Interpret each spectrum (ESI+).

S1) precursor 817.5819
(355.2626, 100) (C24H35O2+); (373.2731, 52) (C24H37O3+); (356.2660, 28); (159.1166, 23) (C12H15+); (337.2516, 20) (C24H33O+); (374.2766, 14)
(161.1322, 14) (C12H17+); (147.1167, 10) (C11H15+); (173.1324, 9) (C13H17+); (109.1011, 8) (C8H13+); (135.1168, 7) (C10H15+); (213.1635, 6) (C16H21+)
(81.0699, 6) (C6H9+); (319.2412, 6) (C24H31+)
Call: Ion formula C48H81O10+; adduct and structure open. Likely class: Steroids and steroid derivatives. Confidence 1.00. RT 4.0 min.
Possible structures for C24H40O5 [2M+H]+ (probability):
- Muricholic acid, CC(CCC(=O)O)C1CCC2C3C(O)C(O)C4CC(O)CCC4(C)C3CCC12C: 0.30
- other: 0.70

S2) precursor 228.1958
(95.0855, 100) (C7H11+); (175.1482, 63) (C13H19+ (2 H2O + NH3 lost)); (109.1012, 61) (C8H13+); (83.0856, 46) (C6H11+); (81.0700, 45) (C6H9+); (67.0545, 33) (C5H7+)
(97.1011, 28) (C7H13+); (133.1012, 25) (C10H13+ (C3H13NO2 lost)); (193.1591, 22) (C13H21O+ (H2O + NH3 lost)); (55.0547, 22) (C4H7+); (69.0701, 19) (C5H9+); (119.0856, 18) (C9H11+)
(147.1168, 14) (C11H15+ (C2H11NO2 lost)); (228.1982, 14) (C13H26NO2+ precursor)
Call: Ion formula C13H26NO2+; adduct and structure open. Confidence 1.00. RT 4.2 min.

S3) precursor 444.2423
(398.2360, 100) (C21H36NO4S+ (CH2O2 lost)); (126.0220, 67) (C2H8NO3S+); (121.1012, 48) (C9H13+); (109.1012, 39) (C8H13+); (399.2392, 30); (264.1258, 29) (C11H22NO4S+)
(149.1324, 28) (C11H17+); (316.1572, 24) (C15H26NO4S+); (273.2207, 24) (C19H29O+); (135.1169, 21) (C10H15+); (301.2152, 20) (C20H29O2+); (191.1460, 17) (C10H23OS+)
(426.2316, 16) (C22H36NO5S+ (H2O lost)); (95.0854, 15) (C7H11+)
Call: C22H38NO6S+; most likely C22H37NO6S as [M+H]+. No structure assigned. Likely class: Prenol lipids. Confidence 0.86. RT 3.9 min.

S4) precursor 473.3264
(97.0648, 100) (C6H9O+); (159.1167, 61) (C12H15+); (161.1324, 47) (C12H17+); (173.1325, 45) (C13H17+); (455.3148, 43) (C29H43O4+ (H2O lost)); (397.2735, 43)
(199.1484, 33) (C15H19+); (119.0856, 32) (C9H11+); (133.1013, 30) (C10H13+); (121.1013, 24) (C9H13+); (107.0855, 22) (C8H11+); (145.1013, 22) (C11H13+)
(175.1483, 21) (C13H19+); (201.1641, 21) (C15H21+)
Call: Level 3: related to the [M+H-H2O]+ ion of Asiatic Acid, CC1CCC2(C(=O)O)CCC3(C)C(=CCC4C5(C)CC(O)C(O)C(C)(CO)C5CCC43C)C2C1C, with +O -CH2 (+1.9793 Da). That gives C29H45O5+. The link is tentative. RT 4.2 min.

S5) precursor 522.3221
(126.0221, 100) (C2H8NO3S+); (504.3140, 77) (C29H46NO4S+ (H2O lost)); (159.1168, 64) (C12H15+); (379.2994, 55) (C27H39O+); (145.1013, 49) (C11H13+); (132.1022, 33) (C6H14NO2+)
(253.1944, 30) (C19H25+); (505.3161, 28); (86.0965, 27) (C5H12N+); (95.0855, 24) (C7H11+); (147.1169, 23) (C11H15+); (81.0700, 22) (C6H9+)
(133.1030, 22); (107.0856, 22) (C8H11+)
Call: Formula only (level 4): ion C29H48NO5S+; adduct uncertain. RT 4.2 min.

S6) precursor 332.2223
(297.1841, 100) (C20H25O2+ (H2O + NH3 lost)); (315.1950, 54) (C20H27O3+ (NH3 lost)); (269.1894, 46) (C19H25O+ (CH5NO2 lost)); (298.1875, 26); (251.1789, 24) (C19H23+ (CH7NO3 lost)); (211.1482, 13) (C16H19+)
(316.1985, 12); (279.2311, 11); (81.0700, 11) (C6H9+); (95.0855, 11) (C7H11+); (270.1926, 10); (287.1995, 10) (C19H27O2+ (CH3NO lost))
(195.1173, 8); (252.1823, 6)
Call: C20H30NO3+; most likely C20H26O3 as [M+NH4]+. No structure assigned. Confidence 0.92. RT 4.0 min.

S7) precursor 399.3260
(109.1012, 100) (C8H13+); (381.3151, 86) (C27H41O+ (H2O lost)); (81.0699, 84) (C6H9+); (159.1167, 52) (C12H15+); (145.1013, 46) (C11H13+); (95.0855, 41) (C7H11+)
(107.0856, 38) (C8H11+); (399.3264, 38) (C27H43O2+ precursor); (133.1013, 36) (C10H13+); (382.3185, 34); (161.1323, 31) (C12H17+); (147.1168, 29) (C11H15+)
(93.0699, 26) (C7H9+); (121.1013, 25) (C9H13+)
Call: Ion formula C27H43O2+; adduct and structure open. Likely class: Steroids and steroid derivatives. Confidence 1.00. RT 4.0 min.

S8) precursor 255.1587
(195.1382, 100) (C12H19O2+ (C2H4O2 lost)); (109.1012, 18) (C8H13+); (196.1416, 17); (139.0755, 12) (C8H11O2+); (151.1482, 12) (C11H19+); (149.1325, 11) (C11H17+)
(255.1581, 9) (C14H23O4+ precursor); (57.0703, 9) (C4H9+); (95.0855, 7) (C7H11+); (137.0963, 7) (C9H13O+); (167.1428, 7) (C11H19O+ (C3H4O3 lost)); (193.1594, 4) (C13H21O+ (CH2O3 lost))
(125.0962, 4) (C8H13O+); (191.1429, 4)
Call: C14H23O4+; most likely C14H22O4 as [M+H]+. No structure assigned. Confidence 0.90. RT 4.3 min.

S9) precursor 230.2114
(177.1639, 100) (C13H21+ (2 H2O + NH3 lost)); (97.1012, 68) (C7H13+); (195.1745, 60) (C13H23O+ (H2O + NH3 lost)); (69.0702, 55) (C5H9+); (121.1012, 51) (C9H13+); (95.0855, 50) (C7H11+)
(83.0856, 48) (C6H11+); (81.0700, 38) (C6H9+); (135.1170, 35) (C10H15+ (C3H13NO2 lost)); (107.0855, 29) (C8H11+); (111.0804, 26) (C7H11O+); (125.0962, 26) (C8H13O+)
(57.0703, 25) (C4H9+); (212.2008, 24) (C13H26NO+ (H2O lost))
Call: Ion formula C13H28NO2+; adduct and structure open. Confidence 0.99. RT 3.9 min.

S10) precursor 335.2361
(209.1325, 100) (C16H17+); (227.1429, 67) (C16H19O+); (317.2257, 48) (C24H29+ (H2O lost)); (335.2364, 41) (C24H31O+ precursor); (210.1358, 20); (253.1583, 16) (C18H21O+ (C6H10 lost))
(318.2293, 15); (228.1462, 14); (95.0854, 12) (C7H11+); (319.2412, 12); (235.1477, 12) (C18H19+); (199.1482, 9) (C15H19+)
(183.1169, 9) (C14H15+); (223.1479, 9) (C17H19+)
Call: Best ion formula, uncertain: C24H31O+. May be an in-source fragment. Confidence 0.85. RT 4.0 min.

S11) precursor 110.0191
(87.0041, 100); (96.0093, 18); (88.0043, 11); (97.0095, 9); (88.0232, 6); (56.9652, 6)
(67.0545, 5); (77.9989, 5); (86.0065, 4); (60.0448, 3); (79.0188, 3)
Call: Not annotated. RT 4.2 min.

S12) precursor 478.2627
(126.0220, 100) (C2H8NO3S+); (353.2472, 60) (C24H33O2+); (335.2362, 47) (C24H31O+); (478.2622, 39) (C26H40NO5S+ precursor); (217.1586, 27); (208.0638, 19) (C7H14NO4S+)
(354.2506, 17); (157.1011, 15) (C12H13+); (199.1483, 15) (C15H19+); (177.1274, 15) (C12H17O+); (460.2516, 15) (C26H38NO4S+ (H2O lost)); (159.1167, 14) (C12H15+)
(336.2396, 14); (175.1118, 14) (C12H15O+)
Call: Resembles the [M+H-2H2O]+ spectrum of taurohyocholic acid (CC(CCC(=O)NCCS(=O)(=O)O)C1CCC2C3C(O)C(O)C4CC(O)CCC4(C)C3CCC12C, m/z 480.2778); the precursor differs by -H2. That gives C26H40NO5S+. The formula is firmer than the structure. RT 4.2 min.

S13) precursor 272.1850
(195.1383, 100) (C12H19O2+ (C2H7NO2 lost)); (255.1587, 56) (C14H23O4+ (NH3 lost)); (196.1415, 16); (256.1620, 13); (109.1025, 9); (60.0448, 7)
(95.0855, 7) (C7H11+); (255.2150, 6); (223.1168, 6); (81.0700, 6) (C6H9+); (149.1328, 6) (C11H17+); (57.0703, 6) (C4H9+)
(83.0856, 5) (C6H11+); (151.1484, 5) (C11H19+)
Call: C14H26NO4+; most likely C14H22O4 as [M+NH4]+. No structure assigned. Confidence 0.96. RT 4.3 min.
Possible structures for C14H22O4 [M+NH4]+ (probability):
- CCC1(C(C)C)OC(=O)C(=C(C)OC(C)=O)C1C: 0.16
- CC(C)(C)CC(C)(C)C1=CC(=O)OC1CC(=O)O: 0.06
- CCC1(CC)OC(=O)C(=C(C)OC(C)=O)C1(C)C: 0.05
- other: 0.73

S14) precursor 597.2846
(464.2832, 100) (C22H42NO9+); (126.0221, 43) (C2H8NO3S+); (465.2864, 35); (201.1640, 17) (C15H21+); (208.0640, 14) (C7H14NO4S+); (339.2680, 14) (C24H35O+)
(215.1794, 14) (C16H23+); (175.1481, 10) (C13H19+); (161.1323, 9) (C12H17+); (466.2843, 8) (C22H44NO7S+); (482.2943, 8) (C23H48NO5S2+); (321.2569, 8)
(149.1326, 6) (C11H17+); (189.1639, 6) (C14H21+)
Call: Taurochenodeoxycholic acid 3-sulfate, CC(CCC(=O)NCCS(=O)(=O)O)C1CCC2C3C(O)CC4CC(OS(=O)(=O)O)CCC4(C)C3CCC12C or a close isomer (C26H45NO9S2, [M+NH4]+). Likely class: Steroids and steroid derivatives. Confidence 0.91. RT 4.0 min.
Possible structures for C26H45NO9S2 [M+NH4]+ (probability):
- Taurochenodeoxycholic acid 3-sulfate, CC(CCC(=O)NCCS(=O)(=O)O)C1CCC2C3C(O)CC4CC(OS(=O)(=O)O)CCC4(C)C3CCC12C: 0.38
- Taurochenodeoxycholic acid 7-sulfate, CC(CCC(=O)NCCS(=O)(=O)O)C1CCC2C3C(OS(=O)(=O)O)CC4CC(O)CCC4(C)C3CCC12C: 0.12
- taurodeoxycholic acid 3-sulfate, CC(CCC(=O)NCCS(=O)(=O)O)C1CCC2C3CCC4CC(OS(=O)(=O)O)CCC4(C)C3CC(O)C12C: 0.09
- other: 0.41

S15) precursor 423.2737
(387.2528, 100) (C24H35O4+ (2 H2O lost)); (371.2580, 91); (353.2473, 83); (369.2425, 43) (C24H33O3+ (3 H2O lost)); (351.2315, 40) (C24H31O2+ (H8O4 lost)); (388.2557, 37)
(95.0855, 27) (C7H11+); (335.2364, 25); (370.2459, 21); (157.1010, 20) (C12H13+); (333.2206, 19) (C24H29O+ (H10O5 lost)); (389.2672, 17)
(145.1014, 16) (C11H13+); (81.0700, 15) (C6H9+)
Call: Best ion formula, uncertain: C24H39O6+. Confidence 0.62. RT 3.9 min.
Possible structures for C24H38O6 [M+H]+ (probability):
- CC(CCC(=O)O)C1CCC2C3C(=O)C(O)C4CC(O)CCC4(C)C3CC(O)C12C: 0.08
- CC(CCC(=O)O)C1CCC2C3C(O)CC4CC(O)CCC4(C)C3C(=O)C(O)C12C: 0.07
- other: 0.85

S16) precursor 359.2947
(341.2836, 100) (C24H37O+ (H2O lost)); (85.0648, 52) (C5H9O+); (95.0854, 39) (C7H11+); (81.0700, 30) (C6H9+); (109.1014, 27) (C8H13+); (213.1635, 25) (C16H21+)
(107.0854, 25) (C8H11+); (342.2938, 24) (C24H38O+•); (171.1192, 23); (145.1015, 22) (C11H13+); (159.1190, 22); (133.1030, 20)
(121.1012, 20) (C9H13+); (131.0858, 20) (C10H11+)
Call: Ion formula C24H39O2+; adduct and structure open. Likely class: Steroids and steroid derivatives. Confidence 1.00. RT 3.9 min.

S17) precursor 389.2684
(353.2472, 100) (C24H33O2+ (2 H2O lost)); (335.2362, 64) (C24H31O+ (3 H2O lost)); (371.2578, 53) (C24H35O3+ (H2O lost)); (354.2505, 32); (317.2256, 24) (C24H29+ (H8O4 lost)); (245.1533, 22) (C16H21O2+)
(355.2619, 21); (271.1685, 21) (C18H23O2+); (336.2395, 21); (95.0854, 19) (C7H11+); (159.1167, 18) (C12H15+); (372.2611, 18)
(227.1430, 17) (C16H19O+); (253.1584, 16)
Call: Ion formula C24H37O4+; adduct and structure open. Likely class: Steroids and steroid derivatives. May be an in-source fragment. Confidence 1.00. RT 4.1 min.

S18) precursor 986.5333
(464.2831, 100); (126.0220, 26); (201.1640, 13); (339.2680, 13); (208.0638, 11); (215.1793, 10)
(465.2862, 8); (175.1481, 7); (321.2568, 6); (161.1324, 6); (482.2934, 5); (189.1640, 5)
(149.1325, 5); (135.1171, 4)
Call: Unassigned. RT 4.1 min.

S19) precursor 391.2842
(355.2625, 100) (C24H35O2+ (2 H2O lost)); (159.1167, 60) (C12H15+); (149.0233, 52) (C8H5O3+); (373.2731, 42) (C24H37O3+ (H2O lost)); (81.0699, 36) (C6H9+); (95.0854, 36) (C7H11+)
(356.2660, 33); (337.2515, 28) (C24H33O+ (3 H2O lost)); (107.0855, 27) (C8H11+); (133.1012, 26) (C10H13+); (105.0698, 24) (C8H9+); (147.1168, 22) (C11H15+)
(145.1012, 22) (C11H13+); (109.1011, 22) (C8H13+)
Call: Ion formula C24H39O4+; adduct and structure open. Likely class: Steroids and steroid derivatives. Confidence 1.00. RT 4.3 min.

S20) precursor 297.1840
(297.1840, 100) (C20H25O2+ precursor); (145.1013, 57) (C11H13+); (251.1790, 24) (C19H23+ (CH2O2 lost)); (236.1557, 16) (C18H20+•); (195.1170, 15) (C15H15+); (282.1607, 15) (C19H22O2+•)
(209.1324, 8) (C16H17+ (C4H8O2 lost)); (146.1046, 8); (237.1614, 7); (252.1824, 7); (131.0857, 5) (C10H11+); (93.0698, 5) (C7H9+)
(157.1011, 5) (C12H13+); (169.1011, 4) (C13H13+)
Call: Ion formula C20H25O2+; adduct and structure open. Confidence 1.00. RT 4.0 min.

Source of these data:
Source: Mus musculus
MS platform: Q-Exactive
Preparation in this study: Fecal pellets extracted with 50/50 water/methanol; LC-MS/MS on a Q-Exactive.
This injection: genotype: LDLR knockout; time: collection 12; setting: In chamber; material: feces; extract: 50/50 water/methanol; medium: high-fat diet; latitude and longitude as deposited: 32.84 N, 117.26 W; dose: 6 weeks; treatment: intermittent hypoxia (IHH); cage: 6
Study: Mouse Fecal Metabolites
Tags: Mouse, Fecal, Feces
